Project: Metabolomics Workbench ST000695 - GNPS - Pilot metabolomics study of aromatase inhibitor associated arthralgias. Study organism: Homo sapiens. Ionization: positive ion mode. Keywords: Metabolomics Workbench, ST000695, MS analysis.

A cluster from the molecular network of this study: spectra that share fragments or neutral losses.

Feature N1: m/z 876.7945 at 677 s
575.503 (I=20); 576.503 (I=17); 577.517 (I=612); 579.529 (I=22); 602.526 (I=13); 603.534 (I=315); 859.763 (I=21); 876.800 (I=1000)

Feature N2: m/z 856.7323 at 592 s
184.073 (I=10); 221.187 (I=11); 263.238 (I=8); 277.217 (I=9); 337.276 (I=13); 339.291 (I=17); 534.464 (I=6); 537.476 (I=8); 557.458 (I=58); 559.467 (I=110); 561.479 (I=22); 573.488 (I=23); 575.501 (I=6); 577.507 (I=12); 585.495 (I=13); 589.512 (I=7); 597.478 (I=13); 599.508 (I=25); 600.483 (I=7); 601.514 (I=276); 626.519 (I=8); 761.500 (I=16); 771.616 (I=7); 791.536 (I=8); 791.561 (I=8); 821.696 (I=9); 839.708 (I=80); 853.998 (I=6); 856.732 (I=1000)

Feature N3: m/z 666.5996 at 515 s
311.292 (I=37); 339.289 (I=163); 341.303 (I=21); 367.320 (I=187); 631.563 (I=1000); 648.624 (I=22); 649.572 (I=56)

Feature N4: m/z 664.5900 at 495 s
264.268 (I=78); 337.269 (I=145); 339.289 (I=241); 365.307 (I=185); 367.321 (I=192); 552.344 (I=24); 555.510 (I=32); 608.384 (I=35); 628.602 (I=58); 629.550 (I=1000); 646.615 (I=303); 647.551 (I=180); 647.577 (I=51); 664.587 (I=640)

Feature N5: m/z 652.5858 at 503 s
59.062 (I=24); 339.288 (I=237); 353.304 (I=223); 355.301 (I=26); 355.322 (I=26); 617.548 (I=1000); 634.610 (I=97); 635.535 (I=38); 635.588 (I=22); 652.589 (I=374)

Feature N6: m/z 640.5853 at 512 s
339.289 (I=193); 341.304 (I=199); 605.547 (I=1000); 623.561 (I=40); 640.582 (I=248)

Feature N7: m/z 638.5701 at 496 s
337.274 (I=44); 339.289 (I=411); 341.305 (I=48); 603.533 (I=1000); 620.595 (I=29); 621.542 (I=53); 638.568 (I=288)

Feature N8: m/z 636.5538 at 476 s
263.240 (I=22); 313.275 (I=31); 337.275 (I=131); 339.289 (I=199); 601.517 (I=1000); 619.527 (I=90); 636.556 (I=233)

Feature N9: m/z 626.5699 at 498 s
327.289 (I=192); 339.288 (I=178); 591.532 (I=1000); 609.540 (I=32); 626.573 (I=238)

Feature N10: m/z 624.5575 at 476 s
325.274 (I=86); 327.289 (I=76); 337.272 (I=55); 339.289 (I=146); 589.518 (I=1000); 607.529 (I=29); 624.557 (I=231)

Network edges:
N7 = N8 +H2 (2.016)
N7 = N10 +CH2 (14.013)
N1 = N7 +C16H30O (238.224)
N3 = N8 +C2H6 (30.046)
N2 = N8 +C15H24O (220.178)
N5 = N10 +C2H4 (28.028)
N4 = N10 +C3H4 (40.033)
N3 = N9 +C3H4 (40.030)
N6 = N9 +CH2 (14.015)

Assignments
N7: Peaks explained: 621.542 C39H73O5+, 603.533 C39H71O4+, 341.305 C21H41O3+, 339.289 C21H39O3+, 337.274 C21H37O3+. Lipid: DG 18:1_18:1 (C39H72O5, [M+NH4]+). Chain lengths come from the fragments; sn-positions and double-bond positions are open.
N8: Main product ions: 601.517 C39H69O4+, 339.289 C21H39O3+, 337.275 C21H37O3+. C39H74NO5+; most likely C39H70O5 as [M+NH4]+. No structure assigned. Class: Glycerolipids. Estimated probability 0.99.
N10: C38H74NO5+; most likely C38H70O5 as [M+NH4]+. No structure assigned. Class: Glycerolipids.
N1: C55H106NO6+; most likely C55H102O6 as [M+NH4]+. No structure assigned. Class: Glycerolipids.
N3: C41H80NO5+; most likely C41H76O5 as [M+NH4]+. No structure assigned. Class: Glycerolipids.
N2: triacylglycerol; TG 51:5; C54H94O6; [M+NH4]+. Only the total of carbons and double bonds is known.
N5: Head-group and chain ions give diacylglycerol: DG 18:1_19:1, C40H74O5, [M+NH4]+.
N4: Level 3: DG 38:3 | C41H74O5 | [M+NH4]+. Only the total of carbons and double bonds is known.
N9: Main product ions: 591.532 C38H71O4+, 339.288 C21H39O3+, 327.289 C20H39O3+. C38H76NO5+; most likely C38H72O5 as [M+NH4]+. No structure assigned. Class: Glycerolipids. Estimated probability 1.00.
N6: C39H78NO5+; most likely C39H74O5 as [M+NH4]+. No structure assigned. Class: Glycerolipids.
